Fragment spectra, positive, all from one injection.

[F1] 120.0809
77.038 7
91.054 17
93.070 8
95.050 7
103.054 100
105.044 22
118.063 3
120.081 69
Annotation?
Composition C8H10N+; not identified further. Retention time: 0.8 min.
Peak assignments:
- m/z 120.081 C8H10N+ precursor
- m/z 103.054 C8H7+ loss of NH3
- m/z 93.070 C7H9+ loss of HCN
- m/z 91.054 C7H7+ loss of CH3N
- m/z 77.038 C6H5+ loss of C2H5N

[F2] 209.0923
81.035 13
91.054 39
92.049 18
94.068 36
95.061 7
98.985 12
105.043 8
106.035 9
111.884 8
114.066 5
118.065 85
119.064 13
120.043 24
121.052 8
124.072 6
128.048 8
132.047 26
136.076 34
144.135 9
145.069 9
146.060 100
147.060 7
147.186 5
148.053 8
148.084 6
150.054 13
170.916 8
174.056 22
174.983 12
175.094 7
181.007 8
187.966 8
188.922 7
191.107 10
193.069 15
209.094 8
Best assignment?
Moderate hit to Kynurenine, c1cccc(N)c1C(=O)CC(N)C(=O)O; C10H12N2O3 as [M+H]+. The formula is firmer than the structure. Compound class: Organic oxygen compounds / Organooxygen compounds. Retention time: 0.8 min.
Peak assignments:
- m/z 209.094 C10H13N2O3+ precursor
- m/z 174.056 C10H8NO2+ loss of H2O + NH3
- m/z 146.060 C9H8NO+ loss of CH5NO2
- m/z 136.076 C8H10NO+ loss of C2H3NO2
- m/z 120.043 C7H6NO+ loss of C3H7NO2
- m/z 118.065 C8H8N+ loss of C2H5NO3
- m/z 92.049 C6H6N+
- m/z 91.054 C7H7+

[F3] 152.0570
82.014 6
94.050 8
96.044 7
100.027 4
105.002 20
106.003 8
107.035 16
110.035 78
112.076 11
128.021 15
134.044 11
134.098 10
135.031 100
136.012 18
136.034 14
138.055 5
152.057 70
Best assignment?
Composition C5H6N5O+; not identified further. Likely class: Imidazopyrimidines. Retention time: 0.8 min.
Peak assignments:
- m/z 152.057 C5H6N5O+ precursor
- m/z 135.031 C5H3N4O+ loss of NH3
- m/z 110.035 C4H4N3O+ loss of CH2N2
- m/z 107.035 C4H3N4+ loss of CH3NO

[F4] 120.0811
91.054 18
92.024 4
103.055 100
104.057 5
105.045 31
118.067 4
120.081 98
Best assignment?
Composition C8H10N+; not identified further. Retention time: 0.8 min.
Peak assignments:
- m/z 120.081 C8H10N+ precursor
- m/z 103.055 C8H7+ loss of NH3
- m/z 91.054 C7H7+ loss of CH3N

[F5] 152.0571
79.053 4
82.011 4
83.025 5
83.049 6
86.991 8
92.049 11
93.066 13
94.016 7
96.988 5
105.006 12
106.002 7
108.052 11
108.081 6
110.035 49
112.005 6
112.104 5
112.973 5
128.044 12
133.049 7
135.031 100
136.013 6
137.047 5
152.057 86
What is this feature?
Composition C5H6N5O+; not identified further. Likely class: Imidazopyrimidines. Retention time: 0.8 min.
Peak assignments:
- m/z 152.057 C5H6N5O+ precursor
- m/z 135.031 C5H3N4O+ loss of NH3
- m/z 110.035 C4H4N3O+ loss of CH2N2
- m/z 106.002 C4N3O+ loss of CH6N2
- m/z 83.025 C3H3N2O+ loss of C2H3N3

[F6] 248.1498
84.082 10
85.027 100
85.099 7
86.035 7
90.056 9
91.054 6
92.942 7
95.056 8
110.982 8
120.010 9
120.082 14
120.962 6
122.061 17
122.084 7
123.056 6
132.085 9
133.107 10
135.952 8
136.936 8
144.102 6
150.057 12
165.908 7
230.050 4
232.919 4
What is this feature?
Lipid: CAR 4:0;O (C11H21NO5, [M+H]+). Only the carbons, unsaturation and extra oxygens of the chain are known. Retention time: 0.9 min.
Peak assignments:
- m/z 144.102 C7H14NO2+
- m/z 122.061 C7H8NO+
- m/z 120.082 C8H10N+
- m/z 91.054 C7H7+
- m/z 90.056 C3H8NO2+
- m/z 85.027 C4H5O2+
- m/z 84.082 C5H10N+

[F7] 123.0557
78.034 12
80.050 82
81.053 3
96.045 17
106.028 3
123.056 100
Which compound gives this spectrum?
Composition C6H7N2O+; not identified further. Likely class: Pyridines and derivatives. Retention time: 1.0 min.
Peak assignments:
- m/z 123.056 C6H7N2O+ precursor
- m/z 96.045 C5H6NO+ loss of HCN
- m/z 80.050 C5H6N+ loss of HNCO
- m/z 78.034 C5H4N+ loss of CH3NO

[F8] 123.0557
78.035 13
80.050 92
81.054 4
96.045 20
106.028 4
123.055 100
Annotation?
Composition C6H7N2O+; not identified further. Likely class: Pyridines and derivatives. Retention time: 1.0 min.
Peak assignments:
- m/z 123.055 C6H7N2O+ precursor
- m/z 106.028 C6H4NO+ loss of NH3
- m/z 96.045 C5H6NO+ loss of HCN
- m/z 80.050 C5H6N+ loss of HNCO
- m/z 78.035 C5H4N+ loss of CH3NO

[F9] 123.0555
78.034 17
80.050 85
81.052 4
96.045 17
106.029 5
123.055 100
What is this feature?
Composition C6H7N2O+; not identified further. Likely class: Pyridines and derivatives. Retention time: 1.1 min.
Peak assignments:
- m/z 123.055 C6H7N2O+ precursor
- m/z 106.029 C6H4NO+ loss of NH3
- m/z 96.045 C5H6NO+ loss of HCN
- m/z 80.050 C5H6N+ loss of HNCO
- m/z 78.034 C5H4N+ loss of CH3NO

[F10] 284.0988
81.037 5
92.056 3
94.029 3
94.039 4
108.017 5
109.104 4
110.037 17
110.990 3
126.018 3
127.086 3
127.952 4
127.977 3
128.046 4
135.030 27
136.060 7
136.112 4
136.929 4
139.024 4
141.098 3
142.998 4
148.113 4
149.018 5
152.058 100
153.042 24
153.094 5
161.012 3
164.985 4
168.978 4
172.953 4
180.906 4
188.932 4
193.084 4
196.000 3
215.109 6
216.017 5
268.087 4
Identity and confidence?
Likely formula C10H13N5O5 ([M+H]+, ion C10H14N5O5+). Likely class: Purine nucleosides. Retention time: 1.1 min.
Peak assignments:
- m/z 152.058 C5H6N5O+
- m/z 136.060 C4H10NO4+
Structure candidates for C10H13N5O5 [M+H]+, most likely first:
- 28% Guanosine, Nc1nc2c(ncn2C2OC(CO)C(O)C2O)c(=O)[nH]1
- 4% 7-beta-Ribofuranosylguanine, Nc1nc2ncn(C3OC(CO)C(O)C3O)c2c(=O)[nH]1
- 3% Crotonoside, Nc1nc(O)nc2c1ncn2C1OC(CO)C(O)C1O
- 65% something else

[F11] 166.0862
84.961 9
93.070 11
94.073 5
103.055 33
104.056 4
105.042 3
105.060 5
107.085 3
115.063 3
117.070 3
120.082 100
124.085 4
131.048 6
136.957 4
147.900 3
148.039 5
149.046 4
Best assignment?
Best structure, with high confidence: Phenylalanine, NC(Cc1ccccc1)C(=O)O (C9H11NO2, [M+H]+). Likely class: Carboxylic acids and derivatives. Retention time: 1.3 min.
Peak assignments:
- m/z 131.048 C9H7O+ loss of H2O + NH3
- m/z 120.082 C8H10N+ phenylalanine immonium
- m/z 103.055 C8H7+ loss of CH5NO2
- m/z 93.070 C7H9+ from *Cc1ccccc1
Structure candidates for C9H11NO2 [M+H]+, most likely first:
- 92% Phenylalanine, NC(Cc1ccccc1)C(=O)O
- 8% something else

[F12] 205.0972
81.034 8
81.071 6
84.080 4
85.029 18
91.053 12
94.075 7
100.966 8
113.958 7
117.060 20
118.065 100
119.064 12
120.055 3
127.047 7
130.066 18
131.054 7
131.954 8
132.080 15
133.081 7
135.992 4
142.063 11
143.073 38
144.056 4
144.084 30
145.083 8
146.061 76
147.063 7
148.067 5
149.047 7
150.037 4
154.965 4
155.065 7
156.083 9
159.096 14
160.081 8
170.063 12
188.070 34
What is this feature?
Likely formula C11H12N2O2 ([M+H]+, ion C11H13N2O2+). Retention time: 1.5 min.
Peak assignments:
- m/z 188.070 C11H10NO2+ loss of NH3
- m/z 146.061 C9H8NO+ loss of C2H5NO
- m/z 132.080 C9H10N+ loss of C2H3NO2
- m/z 130.066 C9H8N+ loss of C2H5NO2
- m/z 118.065 C8H8N+ loss of C3H5NO2
- m/z 91.053 C7H7+
- m/z 85.029 C4H5O2+
- m/z 84.080 C5H10N+
- m/z 81.071 C6H9+
- m/z 81.034 C5H5O+
Structure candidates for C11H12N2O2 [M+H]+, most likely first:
- 30% Tryptophan, NC(Cc1c[nH]c2ccccc12)C(=O)O
- 70% something else

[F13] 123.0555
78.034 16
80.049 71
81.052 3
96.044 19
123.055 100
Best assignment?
Best structure, with high confidence: Nicotinamide, NC(=O)c1cccnc1 (C6H6N2O, [M+H]+). Likely class: Pyridines and derivatives. Retention time: 1.5 min.
Peak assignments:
- m/z 123.055 C6H7N2O+ precursor
- m/z 96.044 C5H6NO+ loss of HCN
- m/z 80.049 C5H6N+ loss of HNCO
- m/z 78.034 C5H4N+ loss of CH3NO
Structure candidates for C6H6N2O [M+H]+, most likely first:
- 91% Nicotinamide, NC(=O)c1cccnc1
- 9% something else

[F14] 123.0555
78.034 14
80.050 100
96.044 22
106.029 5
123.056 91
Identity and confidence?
Best structure, with high confidence: Nicotinamide, NC(=O)c1cccnc1 (C6H6N2O, [M+H]+). Likely class: Pyridines and derivatives. Retention time: 1.6 min.
Peak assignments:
- m/z 123.056 C6H7N2O+ precursor
- m/z 106.029 C6H4NO+ loss of NH3
- m/z 96.044 C5H6NO+ loss of HCN
- m/z 80.050 C5H6N+ loss of HNCO
- m/z 78.034 C5H4N+ loss of CH3NO
Structure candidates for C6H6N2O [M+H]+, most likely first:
- 91% Nicotinamide, NC(=O)c1cccnc1
- 9% something else

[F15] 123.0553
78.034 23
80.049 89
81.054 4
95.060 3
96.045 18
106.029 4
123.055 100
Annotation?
Best structure, with high confidence: Nicotinamide, NC(=O)c1cccnc1 (C6H6N2O, [M+H]+). Likely class: Pyridines and derivatives. Retention time: 1.6 min.
Peak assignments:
- m/z 123.055 C6H7N2O+ precursor
- m/z 106.029 C6H4NO+ loss of NH3
- m/z 96.045 C5H6NO+ loss of HCN
- m/z 80.049 C5H6N+ loss of HNCO
- m/z 78.034 C5H4N+ loss of CH3NO
Structure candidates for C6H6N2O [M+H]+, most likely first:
- 91% Nicotinamide, NC(=O)c1cccnc1
- 9% something else

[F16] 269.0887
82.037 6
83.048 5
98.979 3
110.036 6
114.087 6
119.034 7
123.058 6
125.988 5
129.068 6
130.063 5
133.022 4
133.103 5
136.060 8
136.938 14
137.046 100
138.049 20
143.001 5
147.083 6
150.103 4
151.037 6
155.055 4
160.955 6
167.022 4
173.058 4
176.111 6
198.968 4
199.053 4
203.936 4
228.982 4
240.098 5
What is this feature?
Likely formula C10H12N4O5 ([M+H]+, ion C10H13N4O5+). Likely class: Purine nucleosides. Retention time: 1.7 min.
Peak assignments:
- m/z 137.046 C5H5N4O+
- m/z 136.060 C4H10NO4+
- m/z 119.034 C4H7O4+
- m/z 110.036 C4H4N3O+
Structure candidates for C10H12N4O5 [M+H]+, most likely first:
- 26% Allopurinol riboside, OCC1OC(n2ncc3c(O)ncnc32)C(O)C1O
- 11% Inosine, O=c1nc[nH]c2c1ncn2C1OC(CO)C(O)C1O
- 63% something else

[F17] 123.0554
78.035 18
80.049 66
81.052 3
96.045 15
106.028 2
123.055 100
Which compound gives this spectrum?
Best structure, with high confidence: Nicotinamide, NC(=O)c1cccnc1 (C6H6N2O, [M+H]+). Likely class: Pyridines and derivatives. Retention time: 1.7 min.
Peak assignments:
- m/z 123.055 C6H7N2O+ precursor
- m/z 96.045 C5H6NO+ loss of HCN
- m/z 80.049 C5H6N+ loss of HNCO
- m/z 78.035 C5H4N+ loss of CH3NO
Structure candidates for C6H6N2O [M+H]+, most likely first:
- 91% Nicotinamide, NC(=O)c1cccnc1
- 9% something else

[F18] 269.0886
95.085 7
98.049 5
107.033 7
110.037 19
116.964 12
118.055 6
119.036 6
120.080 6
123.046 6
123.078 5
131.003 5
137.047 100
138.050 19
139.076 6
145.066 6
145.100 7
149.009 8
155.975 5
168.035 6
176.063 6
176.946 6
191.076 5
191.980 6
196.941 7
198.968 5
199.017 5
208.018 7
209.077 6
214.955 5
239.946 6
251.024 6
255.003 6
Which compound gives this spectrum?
Likely formula C10H12N4O5 ([M+H]+, ion C10H13N4O5+). Likely class: Purine nucleosides. Retention time: 1.7 min.
Peak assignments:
- m/z 139.076 C8H11O2+
- m/z 137.047 C5H5N4O+
- m/z 120.080 C8H10N+
- m/z 119.036 C5H3N4+
- m/z 95.085 C7H11+
Structure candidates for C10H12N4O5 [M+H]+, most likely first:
- 21% Inosine, O=c1nc[nH]c2c1ncn2C1OC(CO)C(O)C1O
- 8% Allopurinol riboside, OCC1OC(n2ncc3c(O)ncnc32)C(O)C1O
- 71% something else

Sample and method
Organism or sample type: Mus musculus
Mass spectrometer: maXis
Study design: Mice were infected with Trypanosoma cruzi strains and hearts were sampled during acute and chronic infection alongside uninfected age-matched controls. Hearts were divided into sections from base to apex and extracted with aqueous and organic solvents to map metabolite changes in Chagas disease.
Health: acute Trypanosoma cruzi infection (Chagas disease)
Material: heart tissue
Data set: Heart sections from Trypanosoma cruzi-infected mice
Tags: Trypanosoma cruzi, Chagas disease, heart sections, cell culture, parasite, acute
